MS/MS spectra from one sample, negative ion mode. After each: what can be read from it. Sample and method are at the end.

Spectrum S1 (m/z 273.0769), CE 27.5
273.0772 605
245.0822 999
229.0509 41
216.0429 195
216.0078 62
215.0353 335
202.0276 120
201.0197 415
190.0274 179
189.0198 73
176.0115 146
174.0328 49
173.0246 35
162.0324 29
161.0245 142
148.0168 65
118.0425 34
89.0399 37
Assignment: C15H13O5-; most likely C15H14O5 as [M-H]-. No structure assigned. Estimated probability 0.99.

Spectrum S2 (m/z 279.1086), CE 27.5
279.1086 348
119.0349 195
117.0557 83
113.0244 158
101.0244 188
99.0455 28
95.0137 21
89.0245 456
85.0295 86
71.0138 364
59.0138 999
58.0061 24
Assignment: C11H19O8-; most likely C11H20O8 as [M-H]-. No structure assigned. Estimated probability 0.98.

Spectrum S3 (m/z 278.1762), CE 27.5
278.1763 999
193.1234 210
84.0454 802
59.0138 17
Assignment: Ion formula C16H24NO3-; adduct and structure open. Estimated probability 1.00.

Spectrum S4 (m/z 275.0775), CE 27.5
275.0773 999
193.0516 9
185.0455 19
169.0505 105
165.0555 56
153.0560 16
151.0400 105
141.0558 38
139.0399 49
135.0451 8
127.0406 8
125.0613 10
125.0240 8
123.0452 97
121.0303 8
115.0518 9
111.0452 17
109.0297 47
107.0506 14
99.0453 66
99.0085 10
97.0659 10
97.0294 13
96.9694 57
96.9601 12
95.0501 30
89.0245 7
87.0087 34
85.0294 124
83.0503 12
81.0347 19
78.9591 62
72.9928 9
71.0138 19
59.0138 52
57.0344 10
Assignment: Ion formula C11H15O8-; adduct and structure open. Estimated probability 0.98.

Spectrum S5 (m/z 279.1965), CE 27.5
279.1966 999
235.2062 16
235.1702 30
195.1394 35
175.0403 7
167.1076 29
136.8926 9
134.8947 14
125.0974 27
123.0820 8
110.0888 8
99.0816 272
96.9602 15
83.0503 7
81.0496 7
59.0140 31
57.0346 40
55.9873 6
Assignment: Ion formula C17H27O3-; adduct and structure open. Likely class: Fatty Acyls. Estimated probability 1.00.

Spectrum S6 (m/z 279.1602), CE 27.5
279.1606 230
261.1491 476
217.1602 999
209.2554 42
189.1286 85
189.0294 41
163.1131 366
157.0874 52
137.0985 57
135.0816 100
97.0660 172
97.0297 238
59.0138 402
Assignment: C16H23O4-; most likely C16H24O4 as [M-H]-. No structure assigned. Estimated probability 0.96.

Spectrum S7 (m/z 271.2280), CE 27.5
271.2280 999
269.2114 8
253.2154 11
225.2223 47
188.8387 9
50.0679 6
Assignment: Ion formula C16H31O3-; adduct and structure open. Estimated probability 1.00.

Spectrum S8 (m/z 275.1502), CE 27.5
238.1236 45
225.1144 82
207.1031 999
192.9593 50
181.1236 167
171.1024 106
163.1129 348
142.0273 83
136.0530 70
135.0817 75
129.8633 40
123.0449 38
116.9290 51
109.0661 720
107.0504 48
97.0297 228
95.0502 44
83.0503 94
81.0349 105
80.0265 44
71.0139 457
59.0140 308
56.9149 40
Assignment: C13H23O6-; most likely C13H24O6 as [M-H]-. No structure assigned. Estimated probability 0.95.

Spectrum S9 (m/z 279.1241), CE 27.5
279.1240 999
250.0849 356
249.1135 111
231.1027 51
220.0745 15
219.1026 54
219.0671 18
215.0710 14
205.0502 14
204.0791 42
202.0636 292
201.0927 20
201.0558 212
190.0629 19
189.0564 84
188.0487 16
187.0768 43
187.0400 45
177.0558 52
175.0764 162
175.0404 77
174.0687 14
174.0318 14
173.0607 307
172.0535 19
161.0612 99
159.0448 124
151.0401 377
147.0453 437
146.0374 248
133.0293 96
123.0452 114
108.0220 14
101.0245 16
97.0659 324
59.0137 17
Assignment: Ion formula C15H19O5-; adduct and structure open. Estimated probability 0.96.

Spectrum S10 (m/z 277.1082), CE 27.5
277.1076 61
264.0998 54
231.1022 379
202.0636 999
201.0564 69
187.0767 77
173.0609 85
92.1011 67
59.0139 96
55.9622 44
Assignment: Ion formula C15H17O5-; adduct and structure open. Estimated probability 0.98.

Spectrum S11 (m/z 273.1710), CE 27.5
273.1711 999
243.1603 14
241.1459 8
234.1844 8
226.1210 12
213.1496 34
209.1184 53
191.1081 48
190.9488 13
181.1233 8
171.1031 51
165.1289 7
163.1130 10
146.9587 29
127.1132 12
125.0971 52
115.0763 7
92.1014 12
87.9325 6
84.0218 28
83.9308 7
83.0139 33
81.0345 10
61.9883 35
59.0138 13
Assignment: Ion formula C14H25O5-; adduct and structure open. Estimated probability 1.00.

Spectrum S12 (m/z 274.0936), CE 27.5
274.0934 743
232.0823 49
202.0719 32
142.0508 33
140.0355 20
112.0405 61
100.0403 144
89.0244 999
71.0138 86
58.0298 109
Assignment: C11H16NO7-; most likely C11H17NO7 as [M-H]-. No structure assigned. Estimated probability 0.99.
Chance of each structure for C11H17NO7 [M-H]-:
CC(O)=NC1C2OCC(O2)C(O)C1OC(C)C(=O)O 43%
CC(=O)NC1C2COC(O2)C(O)C1OC(C)C(=O)O 6%
other 51%

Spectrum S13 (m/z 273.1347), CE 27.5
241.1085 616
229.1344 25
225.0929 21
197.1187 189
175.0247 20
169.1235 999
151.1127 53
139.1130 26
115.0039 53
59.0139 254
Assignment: C13H21O6-; most likely C13H22O6 as [M-H]-. No structure assigned. Estimated probability 0.97.

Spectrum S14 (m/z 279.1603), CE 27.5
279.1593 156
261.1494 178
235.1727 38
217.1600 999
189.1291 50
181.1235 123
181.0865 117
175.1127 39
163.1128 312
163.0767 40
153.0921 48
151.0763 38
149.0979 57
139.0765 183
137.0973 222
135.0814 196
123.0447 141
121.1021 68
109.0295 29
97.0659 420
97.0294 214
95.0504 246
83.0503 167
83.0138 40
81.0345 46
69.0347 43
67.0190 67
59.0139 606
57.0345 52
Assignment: C16H23O4-; most likely C16H24O4 as [M-H]-. No structure assigned. Estimated probability 0.99.

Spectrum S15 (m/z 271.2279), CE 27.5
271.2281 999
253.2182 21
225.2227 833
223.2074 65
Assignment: Ion formula C16H31O3-; adduct and structure open. Likely class: Fatty Acyls. Estimated probability 1.00.

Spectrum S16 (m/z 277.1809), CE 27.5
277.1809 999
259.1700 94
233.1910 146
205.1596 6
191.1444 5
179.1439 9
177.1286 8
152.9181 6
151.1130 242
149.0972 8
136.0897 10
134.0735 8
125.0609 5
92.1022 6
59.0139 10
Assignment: C17H25O3-; most likely C17H26O3 as [M-H]-. No structure assigned. Likely class: Fatty Acyls. Estimated probability 0.98.
Chance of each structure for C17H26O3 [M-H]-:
CC1=CCCC2C(CCCCCCC(=O)O)C(=O)CC12 11%
CCC=CCC1C(=O)C=CC1CCCCCCC(=O)O (in silico) 6%
CC1(C)C2CC(CC=CCCCC(=O)O)C(C=O)C1C2 4%
other 79%

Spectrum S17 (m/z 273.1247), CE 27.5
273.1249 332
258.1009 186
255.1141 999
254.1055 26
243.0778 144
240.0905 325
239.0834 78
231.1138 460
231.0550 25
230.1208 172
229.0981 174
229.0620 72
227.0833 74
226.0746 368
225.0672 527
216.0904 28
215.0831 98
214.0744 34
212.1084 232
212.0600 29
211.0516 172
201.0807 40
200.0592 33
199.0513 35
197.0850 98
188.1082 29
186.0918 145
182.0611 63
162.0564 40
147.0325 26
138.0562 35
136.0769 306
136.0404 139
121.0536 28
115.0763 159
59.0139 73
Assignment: C15H17N2O3-; most likely C15H18N2O3 as [M-H]-. No structure assigned. Estimated probability 0.95.

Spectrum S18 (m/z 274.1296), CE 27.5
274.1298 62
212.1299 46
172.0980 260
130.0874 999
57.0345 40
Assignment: C12H20NO6-; most likely C12H21NO6 as [M-H]-. No structure assigned. Likely class: Carboxylic acids and derivatives. Estimated probability 0.93.

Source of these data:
Species named by the depositors: Cycas revoluta
Mass spectrometer: Q Exactive
Data set: Reference metabolome of Cycas revoluta, several tissues, redundant spectra removed
